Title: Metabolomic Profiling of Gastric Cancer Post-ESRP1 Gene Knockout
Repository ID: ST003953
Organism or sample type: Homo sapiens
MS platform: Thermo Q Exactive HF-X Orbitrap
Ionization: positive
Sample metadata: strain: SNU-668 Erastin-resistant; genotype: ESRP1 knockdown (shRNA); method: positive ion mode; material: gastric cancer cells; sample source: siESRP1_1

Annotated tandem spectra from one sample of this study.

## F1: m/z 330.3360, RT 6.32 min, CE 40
55.0547,1 "C4H7+"
57.0704,6 "C4H9+"
67.0550,1 "C5H7+"
70.0655,7
71.0501,1 "C4H7O+"
71.0859,2 "C5H11+"
85.1011,1 "C6H13+"
88.0760,10
96.9219,1
98.9843,2
102.0912,3
106.0865,5
201.1128,1
212.1688,3
260.1308,1
303.0592,3
312.3241,6
313.3312,1
330.3367,100 "C20H44NO2+ precursor"
Annotation: Composition C20H44NO2+; not identified further.

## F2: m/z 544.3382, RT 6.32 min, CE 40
60.0812,6 "C3H10N+"
71.0734,3
86.0967,25 "C5H12N+"
91.0547,1
98.9844,2
104.1070,14 "C5H14NO+"
119.0853,7 "C9H11+"
124.9998,19 "C2H6O4P+"
184.0729,100 "C5H15NO4P+"
185.0754,4
303.0396,1
485.2516,1
544.3411,4 "C28H51NO7P+ precursor"
Annotation: LPC 20:4, C28H50NO7P, [M+H]+; lysophosphatidylcholine by its class-specific fragments.

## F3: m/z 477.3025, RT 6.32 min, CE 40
53.0301,3
53.0366,2
67.0545,1 "C5H7+"
81.0700,1 "C6H9+"
102.1278,3
337.2733,4 "C21H37O3+"
477.3019,100 "C22H46NaO9+ precursor"
Annotation: Ion C22H46NaO9+, likely [M+Na]+ of C22H46O9; structure open. Another ion of the same compound would help confirm this.

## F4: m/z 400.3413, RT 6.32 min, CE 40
57.0340,2
57.0704,2
60.0813,11 "C3H10N+"
71.0860,1
83.0858,1
85.0288,100 "C4H5O2+"
86.0323,3
95.0858,1
144.1014,2
179.1047,3
180.1064,2
193.1189,2
194.1215,1
309.2029,1
310.2057,4
338.3381,1
341.2682,5 "C20H37O4+ loss of C3H9N"
342.2712,1
400.3418,61 "C23H46NO4+ precursor"
Annotation: Composition C23H46NO4+; not identified further.

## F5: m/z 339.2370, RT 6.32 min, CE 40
55.0549,11 "C4H7+"
57.0337,4 "C3H5O+"
57.0703,7 "C4H9+"
59.0497,29 "C3H7O+"
67.0548,7 "C5H7+"
69.0704,19 "C5H9+"
71.0859,3
79.0545,4
81.0702,8 "C6H9+"
83.0858,9 "C6H11+"
85.0288,3
86.0606,3
87.0445,8 "C4H7O2+"
89.0601,100 "C4H9O2+"
90.0635,3
91.0547,4 "C7H7+"
93.0704,3
95.0860,9 "C7H11+"
96.0804,17
97.0646,3
97.1010,6 "C7H13+"
100.0756,4
103.0759,4
113.1071,7
114.0914,18
121.1015,2
129.0911,4
135.1180,3
147.1011,30 "C7H15O3+"
177.0880,21
205.1444,7 "C10H21O4+"
209.1646,19
227.1754,9
280.2616,4
297.2883,3
322.2492,29
Annotation: Ion C16H35O7+, likely [M+H]+ of C16H34O7; structure open.
Possible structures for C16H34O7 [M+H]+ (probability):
  CC(O)COC(C)COC(C)COC(C)COCCOCCO, p=0.09
  CC(CO)OCC(C)OCC(C)OCC(C)OCCOCCO (in silico), p=0.03
  none of these, p=0.88

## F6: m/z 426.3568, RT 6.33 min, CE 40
55.0547,4
57.0340,4
57.0704,9 "C4H9+"
60.0813,11 "C3H10N+"
67.0549,2
69.0703,7 "C5H9+"
71.0860,8 "C5H11+"
79.0545,2
81.0702,6 "C6H9+"
83.0496,1
83.0859,2
85.0287,100 "C4H5O2+"
86.0321,4
93.0703,4
95.0860,3
97.0649,2
97.1015,3
107.0853,1
111.1163,2
121.1012,9 "C9H13+"
139.1115,11 "C9H15O+"
144.1022,3
163.0724,5
177.0878,6
179.1038,6
185.1168,11 "C10H17O3+"
203.1273,38 "C10H19O4+"
237.1454,8
253.1760,2
295.1886,2
315.2522,1
367.2834,2
369.2603,3
426.3554,57 "C25H48NO4+ precursor"
Annotation: CAR 18:1, C25H47NO4, [M+H]+; acylcarnitine by its class-specific fragments.

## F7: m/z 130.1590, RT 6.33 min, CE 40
57.0703,1
74.0964,1
84.0446,5
84.0808,2
85.0524,2
86.0964,3
88.1124,90 "C5H14N+ loss of C3H6"
89.1160,4
91.0545,5
112.0769,1
116.0633,1
130.1588,100 "C8H20N+ precursor"
Annotation: Composition C8H20N+; not identified further. Likely class: Organonitrogen compounds.

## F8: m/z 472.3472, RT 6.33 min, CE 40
57.0342,5 "C3H5O+"
59.0497,35 "C3H7O+"
72.8872,2
85.0288,5 "C4H5O2+"
85.0654,3
87.0444,10 "C4H7O2+"
89.0600,100 "C4H9O2+"
90.0632,3
91.0556,1
101.0596,2
103.0754,3
117.0909,4
129.0909,3
131.1071,2
147.0746,1
147.1013,55 "C7H15O3+"
148.1053,2
175.1312,2
205.1429,30 "C10H21O4+"
205.1863,1
206.1480,2
263.1857,10
303.0419,4
321.2303,3
337.7224,1
455.3237,5 "C22H47O9+ loss of NH3"
Annotation: Ion C22H50NO9+, likely [M+NH4]+ of C22H46O9; structure open. Likely class: Organooxygen compounds.

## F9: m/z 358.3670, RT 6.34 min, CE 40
55.0547,1 "C4H7+"
57.0705,6 "C4H9+"
69.0450,1
70.0656,8
71.0855,2 "C5H11+"
73.0473,1
81.0695,1 "C6H9+"
85.1010,1 "C6H13+"
88.0760,10
91.0560,1
102.0915,3
105.0695,1
106.0867,6
107.0838,1
108.0894,1
119.0854,1
131.0852,1
133.0995,1
145.1007,1
147.1162,1
159.1160,1
162.1340,1
165.0899,1
171.1168,1
177.0887,6
177.1188,1
193.1167,1
207.0988,3
217.1866,1
243.2051,2
245.1535,1
258.2273,1
303.0368,1
340.3583,6 "C22H46NO+ loss of H2O"
341.3650,1
358.3671,100 "C22H48NO2+ precursor"
Annotation: Composition C22H48NO2+; not identified further.

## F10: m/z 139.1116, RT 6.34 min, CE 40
55.0550,27 "C4H7+ loss of C5H8O"
67.0550,21 "C5H7+ loss of C4H8O"
68.9976,24
69.0340,18 "C4H5O+ loss of C5H10"
69.0704,48 "C5H9+ loss of C4H6O"
79.0549,22 "C6H7+ loss of C3H8O"
81.0702,28 "C6H9+ loss of C3H6O"
83.0497,20 "C5H7O+ loss of C4H8"
93.0705,43 "C7H9+ loss of C2H6O"
95.0856,49 "C7H11+ loss of C2H4O"
97.0654,24 "C6H9O+ loss of C3H6"
111.0082,9
116.9713,34
121.0280,13
121.1009,38 "C9H13+ loss of H2O"
139.1115,100 "C9H15O+ precursor"
Annotation: Composition C9H15O+; not identified further. May be an in-source fragment.

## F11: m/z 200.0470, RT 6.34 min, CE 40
55.0546,3
57.0704,6
67.0546,3
69.0704,6
71.0492,1
71.0860,3
74.0602,3
74.0968,2
81.0702,7
83.0862,1
85.0648,2
88.0760,8
91.0548,2
95.0863,6
100.0751,1
102.0916,5
109.0994,1
111.1170,1
116.1066,2
117.9912,1
118.0655,11 "C8H8N+ loss of CH3ClO2"
119.0720,9
120.0742,1
130.9660,1
141.0089,1
147.1167,2
154.0417,100 "C8H9ClN+ loss of CH2O2"
154.0643,2
155.0448,8
165.1268,2
172.0757,2
200.0457,7 "C9H11ClNO2+ precursor"
Annotation: Level 3: C9H10ClNO2 | [M+H]+ | Fenclonine or isomer | NC(Cc1ccc(Cl)cc1)C(=O)O

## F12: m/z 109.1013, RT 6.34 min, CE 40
55.0548,10 "C4H7+ loss of C4H6"
65.0389,2
67.0547,100 "C5H7+ loss of C3H6"
68.0579,3
68.9830,3
69.0702,6 "C5H9+ loss of C3H4"
77.9991,14
79.0546,6 "C6H7+ loss of C2H6"
80.0623,2
80.0756,1
81.0702,31 "C6H9+ loss of C2H4"
86.0068,2
86.9930,3
87.0041,19
107.0856,4
109.1012,71 "C8H13+ precursor"
Annotation: Composition C8H13+; not identified further.

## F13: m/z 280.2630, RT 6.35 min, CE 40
55.0548,32 "C4H7+"
57.0704,13 "C4H9+"
67.0547,29 "C5H7+"
69.0703,39 "C5H9+"
71.0859,6 "C5H11+"
79.0546,8 "C6H7+"
81.0702,45 "C6H9+"
83.0859,28 "C6H11+"
91.0543,7 "C7H7+"
93.0702,11 "C7H9+"
95.0857,45 "C7H11+"
97.0650,6 "C6H9O+"
97.1013,18 "C7H13+"
100.0757,8 "C5H10NO+"
105.0701,7 "C8H9+"
107.0857,14 "C8H11+"
109.1013,27 "C8H13+"
114.0913,8 "C6H12NO+"
119.0855,9 "C9H11+"
121.1011,11 "C9H13+"
123.1167,13 "C9H15+"
128.1066,7 "C7H14NO+"
133.1009,11 "C10H13+"
135.1167,10 "C10H15+"
137.1318,8 "C10H17+"
142.1222,6 "C8H16NO+"
147.1179,7 "C11H15+"
149.1321,9 "C11H17+"
161.1320,8
163.1477,9 "C12H19+"
165.1632,7 "C12H21+"
175.1475,7
245.2258,37 "C18H29+ loss of H2O + NH3"
263.2362,61 "C18H31O+ loss of NH3"
264.2390,9
280.2627,100 "C18H34NO+ precursor"
Annotation: Composition C18H34NO+; not identified further. Likely class: Fatty Acyls.

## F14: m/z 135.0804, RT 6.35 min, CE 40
55.0184,6 "C3H3O+ loss of C6H8"
60.9859,3
67.0544,5 "C5H7+ loss of C4H4O"
79.0544,20 "C6H7+ loss of C3H4O"
81.0703,3
91.0546,32 "C7H7+ loss of C2H4O"
93.0697,13 "C7H9+ loss of C2H2O"
95.0491,3
105.0703,15 "C8H9+ loss of CH2O"
106.0715,3
107.0498,5 "C7H7O+ loss of C2H4"
107.0857,100 "C8H11+ loss of CO"
108.0892,11
109.0118,5
109.0652,9 "C7H9O+ loss of C2H2"
121.0890,3
127.1484,3
135.0799,42 "C9H11O+ precursor"
Annotation: Composition C9H11O+; not identified further. May be an in-source fragment.

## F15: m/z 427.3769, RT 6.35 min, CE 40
55.0548,5 "C4H7+"
57.0342,3
57.0704,25 "C4H9+"
60.0812,8
67.0546,4
69.0703,13 "C5H9+"
71.0860,24 "C5H11+"
79.0547,4 "C6H7+"
81.0702,11 "C6H9+"
83.0495,3
85.0287,84 "C4H5O2+"
86.0321,6
93.0700,9 "C7H9+"
95.0493,2
95.0855,6 "C7H11+"
97.0650,5 "C6H9O+"
97.1014,9 "C7H13+"
107.0858,2
111.1165,5 "C8H15+"
121.1010,19 "C9H13+"
122.1042,2
139.1115,28 "C9H15O+"
149.0963,2
163.0720,6
167.1069,2
177.0880,8
179.1035,8
185.1167,29 "C10H17O3+"
186.1209,2
203.1273,100 "C10H19O4+"
204.1301,7
237.1456,8
253.1770,2
295.1878,2
315.2565,2
369.2737,4
Annotation: Ion C26H51O4+, likely [M+H]+ of C26H50O4; structure open.
Possible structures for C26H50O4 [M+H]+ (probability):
  bis (2ethylhexyl) sebacate, CCCCC(CC)COC(=O)CCCCCCCCC(=O)OCC(CC)CCCC, p=0.11
  Dioctyl sebacate, CCCCCCCCOC(=O)CCCCCCCCC(=O)OCCCCCCCC, p=0.08
  none of these, p=0.81

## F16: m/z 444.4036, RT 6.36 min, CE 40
55.0548,3
57.0704,19 "C4H9+"
60.0814,2
67.0548,2
69.0702,12 "C5H9+"
71.0861,23 "C5H11+"
73.0477,2
79.0547,3
81.0703,10 "C6H9+"
83.0503,2
85.0289,10 "C4H5O2+"
93.0701,6 "C7H9+"
95.0494,25 "C6H7O+"
95.0860,5 "C7H11+"
96.0538,2
96.9223,2
97.0656,3
97.1013,6 "C7H13+"
111.1176,3
121.1011,18 "C9H13+"
139.1116,26 "C9H15O+"
140.1154,2
149.0968,3
157.1205,2
167.0553,2
167.1065,2
177.0885,2
185.1170,26 "C10H17O3+"
186.1198,3
203.1274,100 "C10H19O4+"
204.1307,8
303.0212,2
303.0910,2
315.1790,2
315.2518,9
359.0308,3
Annotation: Ion C26H54NO4+, likely [M+NH4]+ of C26H50O4; structure open.
Possible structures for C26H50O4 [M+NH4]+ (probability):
  bis (2ethylhexyl) sebacate, CCCCC(CC)COC(=O)CCCCCCCCC(=O)OCC(CC)CCCC, p=0.22
  Dioctyl sebacate, CCCCCCCCOC(=O)CCCCCCCCC(=O)OCCCCCCCC, p=0.08
  none of these, p=0.70

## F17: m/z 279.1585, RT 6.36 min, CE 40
55.0548,48 "C4H7+"
57.0704,25 "C4H9+"
67.0547,72 "C5H7+"
69.0703,59 "C5H9+"
79.0545,17 "C6H7+"
81.0702,92 "C6H9+"
83.0858,41 "C6H11+"
91.0543,12 "C7H7+"
93.0701,25 "C7H9+"
95.0857,81 "C7H11+"
97.0652,9 "C6H9O+"
97.1014,26 "C7H13+"
100.0760,11
105.0700,12 "C8H9+"
107.0857,21 "C8H11+"
109.1012,50 "C8H13+"
114.0913,11
119.0851,13 "C9H11+"
121.1009,24 "C9H13+"
123.1167,26 "C9H15+"
128.1066,10
133.1007,17 "C10H13+"
135.1165,18 "C10H15+"
137.1321,13 "C10H17+"
147.1164,14 "C11H15+"
149.0230,100 "C8H5O3+"
149.1320,17 "C11H17+"
161.1318,13 "C12H17+"
163.1474,16 "C12H19+"
165.1641,10 "C12H21+"
175.1471,9
243.2111,11
245.2258,47
261.2210,23
262.2219,9
263.2359,82
Annotation: Ion C16H23O4+, likely [M+H]+ of C16H22O4; structure open.
Possible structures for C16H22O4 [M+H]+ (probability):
  Dibutyl phthalate, CCCCOC(=O)c1ccccc1C(=O)OCCCC, p=0.30
  Diisobutyl phthalate, CC(C)COC(=O)c1ccccc1C(=O)OCC(C)C, p=0.11
  none of these, p=0.59

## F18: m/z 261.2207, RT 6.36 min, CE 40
55.0549,7 "C4H7+"
57.0700,3 "C4H9+"
67.0547,18 "C5H7+"
69.0705,6 "C5H9+"
77.0386,2 "C6H5+"
79.0546,23 "C6H7+"
81.0702,22 "C6H9+"
83.0854,3 "C6H11+"
85.0645,2 "C5H9O+"
91.0543,12 "C7H7+"
93.0701,30 "C7H9+"
95.0858,16 "C7H11+"
99.0797,2 "C6H11O+"
105.0701,7 "C8H9+"
107.0855,23 "C8H11+"
109.1012,5 "C8H13+"
117.0694,3 "C9H9+"
119.0858,7 "C9H11+"
121.1011,19 "C9H13+"
123.1160,2 "C9H15+"
131.0857,8 "C10H11+"
133.1011,6 "C10H13+"
135.1167,18 "C10H15+"
145.1014,8 "C11H13+"
147.1169,7 "C11H15+"
149.1321,14 "C11H17+"
159.1166,5 "C12H15+"
161.1321,6 "C12H17+"
163.1473,7
173.1325,6 "C13H17+ loss of C5H12O"
175.1473,3
177.1627,2
187.1470,4
243.2102,16 "C18H27+ loss of H2O"
244.2125,3
261.2206,100 "C18H29O+ precursor"
Annotation: Composition C18H29O+; not identified further.
